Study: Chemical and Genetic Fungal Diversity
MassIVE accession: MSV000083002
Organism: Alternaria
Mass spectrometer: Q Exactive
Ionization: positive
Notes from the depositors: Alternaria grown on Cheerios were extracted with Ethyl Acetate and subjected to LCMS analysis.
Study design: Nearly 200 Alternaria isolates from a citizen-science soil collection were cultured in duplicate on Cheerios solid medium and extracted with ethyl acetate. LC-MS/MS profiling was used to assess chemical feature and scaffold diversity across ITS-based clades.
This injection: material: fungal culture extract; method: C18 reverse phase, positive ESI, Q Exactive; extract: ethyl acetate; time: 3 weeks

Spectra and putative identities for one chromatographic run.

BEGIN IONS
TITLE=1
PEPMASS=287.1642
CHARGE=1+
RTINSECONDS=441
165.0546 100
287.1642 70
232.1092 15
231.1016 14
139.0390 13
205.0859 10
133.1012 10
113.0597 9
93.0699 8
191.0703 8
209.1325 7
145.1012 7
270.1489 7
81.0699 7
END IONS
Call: The ion is C18H23O3+. Confidence 0.99.
Peak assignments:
  287.1642: C18H23O3+ (precursor)
  232.1092: C14H16O3+•
  231.1016: C14H15O3+
  209.1325: C16H17+
  205.0859: C12H13O3+
  191.0703: C11H11O3+
  165.0546: C9H9O3+
  145.1012: C11H13+
  139.0390: C7H7O3+
  113.0597: C6H9O2+
  93.0699: C7H9+
  81.0699: C6H9+

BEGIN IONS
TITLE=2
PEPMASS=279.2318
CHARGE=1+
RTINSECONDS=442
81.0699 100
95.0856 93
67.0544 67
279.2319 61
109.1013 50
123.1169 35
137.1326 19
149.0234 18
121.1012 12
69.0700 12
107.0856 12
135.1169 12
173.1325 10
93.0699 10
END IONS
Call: The ion is C18H31O2+. Likely class: Fatty Acyls. Confidence 1.00.
Peak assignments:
  279.2319: C18H31O2+ (precursor)
  137.1326: C10H17+
  135.1169: C10H15+
  123.1169: C9H15+
  109.1013: C8H13+
  107.0856: C8H11+
  95.0856: C7H11+
  93.0699: C7H9+
  81.0699: C6H9+
  69.0700: C5H9+
  67.0544: C5H7+

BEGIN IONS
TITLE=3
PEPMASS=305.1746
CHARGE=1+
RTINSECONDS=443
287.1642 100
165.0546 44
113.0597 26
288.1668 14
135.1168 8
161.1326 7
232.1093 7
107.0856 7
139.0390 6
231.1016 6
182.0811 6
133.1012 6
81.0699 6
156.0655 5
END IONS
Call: The ion is C18H25O4+. Confidence 1.00.
Peak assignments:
  287.1642: C18H23O3+
  231.1016: C14H15O3+
  165.0546: C9H9O3+
  161.1326: C12H17+
  139.0390: C7H7O3+
  135.1168: C10H15+
  113.0597: C6H9O2+
  107.0856: C8H11+
  81.0699: C6H9+

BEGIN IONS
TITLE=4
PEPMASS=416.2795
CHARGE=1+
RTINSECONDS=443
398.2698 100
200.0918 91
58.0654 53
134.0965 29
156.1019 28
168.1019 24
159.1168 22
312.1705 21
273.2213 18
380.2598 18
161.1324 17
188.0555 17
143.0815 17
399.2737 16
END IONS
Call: C25H38NO4+; most likely C25H37NO4 as [M+H]+. No structure assigned. Confidence 0.96.
Peak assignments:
  398.2698: C25H36NO3+
  380.2598: C25H34NO2+
  273.2213: C19H29O+
  200.0918: C9H14NO4+
  168.1019: C9H14NO2+
  161.1324: C12H17+
  159.1168: C12H15+
  156.1019: C8H14NO2+
  134.0965: C9H12N+
  58.0654: C3H8N+
Possible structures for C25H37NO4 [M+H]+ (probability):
  CC1CC(C)C2C(C=CC(C3(C)OC3C)C2C(=O)C2=C(O)C(C(C)C)N(C)C2=O)C1 0.27
  other 0.73

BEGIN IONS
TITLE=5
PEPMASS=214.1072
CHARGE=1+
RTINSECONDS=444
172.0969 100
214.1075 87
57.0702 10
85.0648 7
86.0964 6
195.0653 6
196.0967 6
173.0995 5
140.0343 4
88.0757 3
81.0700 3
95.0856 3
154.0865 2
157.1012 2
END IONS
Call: The ion is C10H16NO4+. Possibly formed in the source. Confidence 1.00.
Peak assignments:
  214.1075: C10H16NO4+ (precursor)
  196.0967: C10H14NO3+
  172.0969: C8H14NO3+
  86.0964: C5H12N+
  85.0648: C5H9O+
  57.0702: C4H9+

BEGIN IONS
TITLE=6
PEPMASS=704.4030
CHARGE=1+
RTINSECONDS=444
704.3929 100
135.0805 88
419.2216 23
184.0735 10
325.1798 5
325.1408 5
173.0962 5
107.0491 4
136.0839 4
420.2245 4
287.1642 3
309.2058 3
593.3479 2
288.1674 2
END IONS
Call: No confident match or formula.

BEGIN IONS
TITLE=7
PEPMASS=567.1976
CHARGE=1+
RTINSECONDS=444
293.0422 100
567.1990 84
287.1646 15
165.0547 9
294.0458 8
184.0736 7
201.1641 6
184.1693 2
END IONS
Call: Unknown.

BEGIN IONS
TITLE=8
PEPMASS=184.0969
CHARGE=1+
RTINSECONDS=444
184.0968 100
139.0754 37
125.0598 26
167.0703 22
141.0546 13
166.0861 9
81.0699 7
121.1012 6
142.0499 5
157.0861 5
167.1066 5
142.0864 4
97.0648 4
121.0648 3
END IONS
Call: C9H14NO3+; most likely C9H13NO3 as [M+H]+. No structure assigned. Confidence 0.92.
Peak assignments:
  184.0968: C9H14NO3+ (precursor)
  167.0703: C9H11O3+
  166.0861: C9H12NO2+
  157.0861: C8H13O3+
  142.0864: C7H12NO2+
  142.0499: C6H8NO3+
  141.0546: C7H9O3+
  139.0754: C8H11O2+
  125.0598: C7H9O2+
  121.0648: C8H9O+
  97.0648: C6H9O+
  81.0699: C6H9+
Possible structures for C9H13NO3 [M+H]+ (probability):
  3-Aipta, CC(=O)C1=C(O)C(C(C)C)NC1=O 0.20
  other 0.80

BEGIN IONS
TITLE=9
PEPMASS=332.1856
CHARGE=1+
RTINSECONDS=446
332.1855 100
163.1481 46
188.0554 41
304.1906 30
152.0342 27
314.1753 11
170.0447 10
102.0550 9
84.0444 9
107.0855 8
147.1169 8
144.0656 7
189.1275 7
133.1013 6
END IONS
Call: The ion is C19H26NO4+. Confidence 1.00.
Peak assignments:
  332.1855: C19H26NO4+ (precursor)
  314.1753: C19H24NO3+
  304.1906: C18H26NO3+
  189.1275: C13H17O+
  170.0447: C7H8NO4+
  163.1481: C12H19+
  152.0342: C7H6NO3+
  144.0656: C6H10NO3+
  107.0855: C8H11+
  102.0550: C4H8NO2+
  84.0444: C4H6NO+

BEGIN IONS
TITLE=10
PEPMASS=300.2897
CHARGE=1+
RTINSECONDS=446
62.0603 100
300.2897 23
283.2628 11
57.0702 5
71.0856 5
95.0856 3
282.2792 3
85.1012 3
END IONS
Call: [M+H]+ of Palmitoylethanolamide (C18H37NO2); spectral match. CCCCCCCCCCCCCCCC(=O)NCCO Lipid shorthand: NAE 16:0. Branching and double-bond position are not determined by this spectrum. Compound class: Carboximidic acids and derivatives.
Peak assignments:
  300.2897: C18H38NO2+ (precursor)
  283.2628: C18H35O2+
  282.2792: C18H36NO+
  95.0856: C7H11+
  85.1012: C6H13+
  71.0856: C5H11+
  62.0603: C2H8NO+
  57.0702: C4H9+

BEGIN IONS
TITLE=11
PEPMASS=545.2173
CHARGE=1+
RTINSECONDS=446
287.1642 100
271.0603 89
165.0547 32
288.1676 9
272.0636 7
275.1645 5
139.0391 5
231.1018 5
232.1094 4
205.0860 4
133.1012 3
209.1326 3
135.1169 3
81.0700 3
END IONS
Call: No annotation.

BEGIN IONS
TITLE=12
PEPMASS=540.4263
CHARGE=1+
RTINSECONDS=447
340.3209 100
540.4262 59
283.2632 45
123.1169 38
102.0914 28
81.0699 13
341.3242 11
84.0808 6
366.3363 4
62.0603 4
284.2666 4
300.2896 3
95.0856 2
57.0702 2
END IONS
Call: The ion is C31H58NO6+. Likely class: Fatty Acyls. Confidence 0.99.
Peak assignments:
  540.4262: C31H58NO6+ (precursor)
  366.3363: C23H44NO2+
  340.3209: C21H42NO2+
  283.2632: C18H35O2+
  123.1169: C9H15+
  102.0914: C5H12NO+
  84.0808: C5H10N+
  81.0699: C6H9+
  62.0603: C2H8NO+
